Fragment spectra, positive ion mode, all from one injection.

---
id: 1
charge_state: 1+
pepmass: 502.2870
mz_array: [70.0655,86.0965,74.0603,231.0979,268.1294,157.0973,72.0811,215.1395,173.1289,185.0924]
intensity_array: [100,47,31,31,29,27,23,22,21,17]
assignment: ["C4H8N+","C5H12N+","C3H8NO+","C9H15N2O5+","C12H18N3O4+","C7H13N2O2+","C4H10N+","C10H19N2O3+","C8H17N2O2+","C8H13N2O3+"]
Composition C22H40N5O8+; not identified further. This ion alone may not settle the call. Estimated probability 0.91. Retention time: 123 s.

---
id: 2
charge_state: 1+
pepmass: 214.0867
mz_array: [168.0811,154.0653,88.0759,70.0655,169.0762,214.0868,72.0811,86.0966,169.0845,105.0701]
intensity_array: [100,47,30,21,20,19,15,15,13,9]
assignment: ["C12H10N+ (CH2O2 lost)","C11H8N+ (C2H4O2 lost)",null,null,null,"C13H12NO2+ (precursor)",null,null,null,"C8H9+ (C5H3NO2 lost)"]
Composition C13H12NO2+; not identified further. Estimated probability 0.99. Retention time: 123 s.

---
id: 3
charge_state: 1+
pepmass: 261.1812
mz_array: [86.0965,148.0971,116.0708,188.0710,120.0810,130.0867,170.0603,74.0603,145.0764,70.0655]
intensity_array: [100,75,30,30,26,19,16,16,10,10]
assignment: ["C5H12N+ (C7H13NO4 lost)","C6H14NO3+ (C6H11NO lost)","C5H10NO2+ (C7H15NO2 lost)",null,"C8H10N+ (C4H15NO4 lost)","C6H12NO2+ (C6H13NO2 lost)",null,"C3H8NO+ (C9H17NO3 lost)","C9H9N2+ (C3H16O4 lost)","C4H8N+ (C8H17NO4 lost)"]
C12H25N2O4+; most likely C12H24N2O4 as [M+H]+. No structure assigned. Class: Carboxylic acids and derivatives. Estimated probability 0.98. Retention time: 124 s.
Candidates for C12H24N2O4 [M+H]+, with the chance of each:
  CCC(C)C(N)C(=O)NC(C(=O)O)C(O)C(C)C (in silico), p=0.11
  not listed, p=0.89

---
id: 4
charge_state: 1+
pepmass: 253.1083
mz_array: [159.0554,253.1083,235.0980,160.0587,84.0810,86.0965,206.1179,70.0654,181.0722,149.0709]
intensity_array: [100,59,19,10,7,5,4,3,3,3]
assignment: ["C9H7N2O+ (C5H6N2 lost)","C14H13N4O+ (precursor)","C14H11N4+ (H2O lost)",null,null,null,null,null,null,null]
Precursor ion composition C14H13N4O+; no structure assigned. Retention time: 126 s.

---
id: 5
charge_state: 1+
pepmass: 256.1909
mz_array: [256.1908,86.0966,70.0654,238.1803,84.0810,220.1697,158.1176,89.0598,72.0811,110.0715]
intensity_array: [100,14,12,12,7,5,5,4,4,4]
assignment: ["C14H26NO3+ (precursor)","C5H12N+ (C9H14O3 lost)","C4H8N+ (C10H18O3 lost)","C14H24NO2+ (H2O lost)","C5H10N+ (C9H16O3 lost)","C14H22NO+ (2 H2O lost)","C8H16NO2+ (C6H10O lost)",null,"C4H10N+ (C10H16O3 lost)",null]
C14H26NO3+; most likely C14H25NO3 as [M+H]+. No structure assigned. Estimated probability 0.81. Retention time: 129 s.

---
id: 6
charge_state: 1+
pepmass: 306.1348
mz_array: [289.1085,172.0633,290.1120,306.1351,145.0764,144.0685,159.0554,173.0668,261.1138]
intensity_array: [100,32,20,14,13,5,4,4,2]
assignment: ["C17H13N4O+ (NH3 lost)","C10H8N2O+•",null,"C17H16N5O+ (precursor)","C9H9N2+ (C8H7N3O lost)",null,null,null,null]
C17H16N5O+; most likely C17H15N5O as [M+H]+. No structure assigned. Class: Benzimidazoles. Estimated probability 0.95. Retention time: 131 s.

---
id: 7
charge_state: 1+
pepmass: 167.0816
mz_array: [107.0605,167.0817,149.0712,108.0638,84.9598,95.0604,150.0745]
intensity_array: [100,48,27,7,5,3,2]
assignment: ["C6H7N2+ (C2H4O2 lost)","C8H11N2O2+ (precursor)","C8H9N2O+ (H2O lost)",null,null,null,null]
C8H11N2O2+; most likely C8H10N2O2 as [M+H]+. No structure assigned. Estimated probability 1.00. Retention time: 132 s.
Candidates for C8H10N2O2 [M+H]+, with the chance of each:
  3-(pyridin-2-ylamino)propanoic acid, O=C(O)CCNc1ccccn1, p=0.48
  not listed, p=0.52

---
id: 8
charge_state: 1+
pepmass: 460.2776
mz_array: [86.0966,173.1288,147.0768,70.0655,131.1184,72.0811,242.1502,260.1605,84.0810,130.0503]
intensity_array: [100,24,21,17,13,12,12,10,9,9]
assignment: ["C5H12N+","C8H17N2O2+","C5H11N2O3+","C4H8N+","C6H15N2O+","C4H10N+","C11H20N3O3+","C11H22N3O4+","C5H10N+","C5H8NO3+"]
C20H38N5O7+; most likely C20H37N5O7 as [M+H]+. No structure assigned. Estimated probability 0.96. Retention time: 137 s.
